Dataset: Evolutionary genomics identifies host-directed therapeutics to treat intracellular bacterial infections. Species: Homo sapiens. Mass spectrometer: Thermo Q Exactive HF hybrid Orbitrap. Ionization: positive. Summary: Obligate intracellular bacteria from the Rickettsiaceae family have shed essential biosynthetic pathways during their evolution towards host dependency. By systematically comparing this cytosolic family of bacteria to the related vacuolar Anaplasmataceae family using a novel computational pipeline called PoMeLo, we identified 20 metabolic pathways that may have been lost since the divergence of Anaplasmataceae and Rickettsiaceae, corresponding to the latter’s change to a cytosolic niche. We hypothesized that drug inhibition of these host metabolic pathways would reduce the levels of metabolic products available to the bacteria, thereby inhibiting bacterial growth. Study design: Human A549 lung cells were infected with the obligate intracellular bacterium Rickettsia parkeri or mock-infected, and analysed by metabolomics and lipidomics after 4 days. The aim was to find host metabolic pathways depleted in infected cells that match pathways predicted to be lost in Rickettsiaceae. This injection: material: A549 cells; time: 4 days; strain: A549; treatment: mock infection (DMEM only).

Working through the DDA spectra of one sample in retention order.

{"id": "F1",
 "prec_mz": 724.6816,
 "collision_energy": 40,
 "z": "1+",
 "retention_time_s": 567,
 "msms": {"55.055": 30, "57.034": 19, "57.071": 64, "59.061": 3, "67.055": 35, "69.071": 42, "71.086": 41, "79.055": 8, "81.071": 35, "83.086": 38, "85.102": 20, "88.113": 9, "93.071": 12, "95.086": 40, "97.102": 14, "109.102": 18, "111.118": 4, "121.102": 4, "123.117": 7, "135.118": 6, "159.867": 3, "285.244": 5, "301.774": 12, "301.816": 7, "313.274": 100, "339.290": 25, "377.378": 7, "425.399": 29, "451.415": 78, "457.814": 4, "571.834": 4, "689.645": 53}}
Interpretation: diacylglycerol; DG 16:0_26:1; C45H86O5; [M+NH4]+. Chain lengths come from the fragments; sn-positions and double-bond positions are open.
Fragment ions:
339.290: C21H39O3+
285.244: C17H33O3+
135.118: C10H15+
123.117: C9H15+
109.102: C8H13+
97.102: C7H13+
95.086: C7H11+
93.071: C7H9+
88.113: C5H14N+
85.102: C6H13+
83.086: C6H11+
81.071: C6H9+
79.055: C6H7+
71.086: C5H11+
69.071: C5H9+
67.055: C5H7+
57.071: C4H9+
57.034: C3H5O+
55.055: C4H7+

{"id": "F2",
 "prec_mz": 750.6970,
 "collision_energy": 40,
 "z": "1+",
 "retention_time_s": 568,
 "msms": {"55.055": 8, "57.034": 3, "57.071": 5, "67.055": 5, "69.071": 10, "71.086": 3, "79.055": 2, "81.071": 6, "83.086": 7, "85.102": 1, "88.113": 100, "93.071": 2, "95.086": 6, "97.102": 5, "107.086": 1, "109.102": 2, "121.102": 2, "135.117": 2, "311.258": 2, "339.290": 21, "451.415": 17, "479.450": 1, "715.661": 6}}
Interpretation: The ion is C47H92NO5+. Likely class: Glycerolipids.
Fragment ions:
97.102: C7H13+
95.086: C7H11+
83.086: C6H11+
81.071: C6H9+
69.071: C5H9+
67.055: C5H7+
57.071: C4H9+
55.055: C4H7+

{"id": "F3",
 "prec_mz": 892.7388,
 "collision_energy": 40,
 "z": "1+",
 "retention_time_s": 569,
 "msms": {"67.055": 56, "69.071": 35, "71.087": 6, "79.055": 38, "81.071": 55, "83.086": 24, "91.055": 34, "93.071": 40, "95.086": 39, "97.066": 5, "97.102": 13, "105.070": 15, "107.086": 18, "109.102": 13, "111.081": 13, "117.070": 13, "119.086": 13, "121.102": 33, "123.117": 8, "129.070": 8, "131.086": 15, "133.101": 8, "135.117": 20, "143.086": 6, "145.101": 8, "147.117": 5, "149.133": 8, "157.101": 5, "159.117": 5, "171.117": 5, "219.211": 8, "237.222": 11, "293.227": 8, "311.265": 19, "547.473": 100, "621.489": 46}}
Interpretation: Lipid: TG 54:8 (C57H94O6, [M+NH4]+).
Fragment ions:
171.117: C13H15+
159.117: C12H15+
157.101: C12H13+
149.133: C11H17+
145.101: C11H13+
143.086: C11H11+
135.117: C10H15+
133.101: C10H13+
131.086: C10H11+
129.070: C10H9+
123.117: C9H15+
121.102: C9H13+
119.086: C9H11+
117.070: C9H9+
111.081: C7H11O+
109.102: C8H13+
107.086: C8H11+
105.070: C8H9+
97.102: C7H13+
97.066: C6H9O+
95.086: C7H11+
93.071: C7H9+
91.055: C7H7+
83.086: C6H11+
81.071: C6H9+
79.055: C6H7+
71.087: C5H11+
69.071: C5H9+
67.055: C5H7+

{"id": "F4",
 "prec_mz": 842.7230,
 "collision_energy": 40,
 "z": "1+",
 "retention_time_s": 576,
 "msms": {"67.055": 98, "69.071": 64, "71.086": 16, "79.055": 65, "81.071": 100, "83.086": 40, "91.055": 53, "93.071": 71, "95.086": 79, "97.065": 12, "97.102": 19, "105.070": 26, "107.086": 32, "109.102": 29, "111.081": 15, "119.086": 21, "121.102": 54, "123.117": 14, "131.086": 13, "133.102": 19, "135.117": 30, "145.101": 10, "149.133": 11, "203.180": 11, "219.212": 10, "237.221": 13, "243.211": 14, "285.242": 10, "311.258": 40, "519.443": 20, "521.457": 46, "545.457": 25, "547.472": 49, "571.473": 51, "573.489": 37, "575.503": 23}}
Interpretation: Lipid: TG 50:5 (C53H92O6, [M+NH4]+).
Fragment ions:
519.443: C33H59O4+
219.212: C16H27+
149.133: C11H17+
135.117: C10H15+
133.102: C10H13+
131.086: C10H11+
123.117: C9H15+
121.102: C9H13+
119.086: C9H11+
111.081: C7H11O+
109.102: C8H13+
107.086: C8H11+
105.070: C8H9+
97.102: C7H13+
97.065: C6H9O+
95.086: C7H11+
93.071: C7H9+
91.055: C7H7+
83.086: C6H11+
81.071: C6H9+
79.055: C6H7+
71.086: C5H11+
69.071: C5H9+
67.055: C5H7+

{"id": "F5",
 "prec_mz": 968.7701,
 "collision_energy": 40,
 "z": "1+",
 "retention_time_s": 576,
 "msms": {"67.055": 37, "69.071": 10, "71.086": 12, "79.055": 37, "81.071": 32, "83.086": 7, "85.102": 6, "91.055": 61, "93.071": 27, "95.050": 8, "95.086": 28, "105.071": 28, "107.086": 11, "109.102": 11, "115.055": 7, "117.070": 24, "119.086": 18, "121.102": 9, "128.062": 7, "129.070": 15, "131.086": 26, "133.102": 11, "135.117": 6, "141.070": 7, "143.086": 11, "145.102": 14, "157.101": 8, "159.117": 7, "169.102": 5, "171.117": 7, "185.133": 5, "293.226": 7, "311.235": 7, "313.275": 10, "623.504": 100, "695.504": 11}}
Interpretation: Lipid: TG 60:12 (C63H98O6, [M+NH4]+). Sum composition; the individual chains are not resolved.
Fragment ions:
313.275: C19H37O3+
185.133: C14H17+
171.117: C13H15+
169.102: C13H13+
159.117: C12H15+
157.101: C12H13+
145.102: C11H13+
143.086: C11H11+
141.070: C11H9+
135.117: C10H15+
133.102: C10H13+
131.086: C10H11+
129.070: C10H9+
121.102: C9H13+
119.086: C9H11+
117.070: C9H9+
115.055: C9H7+
109.102: C8H13+
107.086: C8H11+
105.071: C8H9+
95.086: C7H11+
95.050: C6H7O+
93.071: C7H9+
91.055: C7H7+
85.102: C6H13+
83.086: C6H11+
81.071: C6H9+
79.055: C6H7+
71.086: C5H11+
69.071: C5H9+
67.055: C5H7+

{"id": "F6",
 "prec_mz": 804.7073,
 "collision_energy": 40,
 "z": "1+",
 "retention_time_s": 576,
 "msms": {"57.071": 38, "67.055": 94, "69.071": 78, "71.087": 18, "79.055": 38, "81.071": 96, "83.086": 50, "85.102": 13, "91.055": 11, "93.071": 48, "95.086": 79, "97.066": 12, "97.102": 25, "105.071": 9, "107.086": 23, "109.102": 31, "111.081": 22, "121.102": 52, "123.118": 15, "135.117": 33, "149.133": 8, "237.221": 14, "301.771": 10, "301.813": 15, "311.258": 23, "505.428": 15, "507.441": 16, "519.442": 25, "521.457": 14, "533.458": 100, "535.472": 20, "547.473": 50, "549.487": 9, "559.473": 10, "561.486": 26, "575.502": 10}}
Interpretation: Level 3: TG 47:3 | C50H90O6 | [M+NH4]+. Sum composition; the individual chains are not resolved.
Fragment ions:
505.428: C32H57O4+
149.133: C11H17+
135.117: C10H15+
123.118: C9H15+
121.102: C9H13+
111.081: C7H11O+
109.102: C8H13+
107.086: C8H11+
105.071: C8H9+
97.102: C7H13+
97.066: C6H9O+
95.086: C7H11+
93.071: C7H9+
91.055: C7H7+
85.102: C6H13+
83.086: C6H11+
81.071: C6H9+
79.055: C6H7+
71.087: C5H11+
69.071: C5H9+
67.055: C5H7+
57.071: C4H9+

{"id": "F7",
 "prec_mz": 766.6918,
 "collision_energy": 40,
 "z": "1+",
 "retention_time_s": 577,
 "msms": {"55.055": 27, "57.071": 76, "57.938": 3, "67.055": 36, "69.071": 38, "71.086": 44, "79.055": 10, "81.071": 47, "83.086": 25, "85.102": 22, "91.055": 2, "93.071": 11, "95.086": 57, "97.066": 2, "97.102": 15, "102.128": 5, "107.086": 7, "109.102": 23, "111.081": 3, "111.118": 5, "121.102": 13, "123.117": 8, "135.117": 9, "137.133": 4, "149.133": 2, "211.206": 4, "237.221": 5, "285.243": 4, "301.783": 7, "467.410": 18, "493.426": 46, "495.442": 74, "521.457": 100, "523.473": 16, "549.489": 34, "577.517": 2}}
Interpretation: triacylglycerol; TG 44:1; C47H88O6; [M+NH4]+. Sum composition; the individual chains are not resolved.
Fragment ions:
135.117: C10H15+
123.117: C9H15+
121.102: C9H13+
111.118: C8H15+
109.102: C8H13+
107.086: C8H11+
102.128: C6H16N+
97.102: C7H13+
95.086: C7H11+
93.071: C7H9+
85.102: C6H13+
83.086: C6H11+
81.071: C6H9+
79.055: C6H7+
71.086: C5H11+
69.071: C5H9+
67.055: C5H7+
57.071: C4H9+
55.055: C4H7+

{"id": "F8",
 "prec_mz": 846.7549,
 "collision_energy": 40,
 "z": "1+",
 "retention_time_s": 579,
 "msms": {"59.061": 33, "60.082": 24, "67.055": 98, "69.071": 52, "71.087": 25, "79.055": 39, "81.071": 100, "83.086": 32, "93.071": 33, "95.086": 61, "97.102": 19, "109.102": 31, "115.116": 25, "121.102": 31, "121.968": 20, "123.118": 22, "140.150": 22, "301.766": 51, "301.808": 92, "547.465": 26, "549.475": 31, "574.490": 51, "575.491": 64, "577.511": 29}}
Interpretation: The ion is C53H100NO6+.
Fragment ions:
577.511: C36H67NO4+•
547.465: C34H61NO4+•
123.118: C9H15+
121.102: C9H13+
109.102: C8H13+
97.102: C7H13+
95.086: C7H11+
93.071: C7H9+
83.086: C6H11+
81.071: C6H9+
79.055: C6H7+
71.087: C5H11+
69.071: C5H9+
67.055: C5H7+
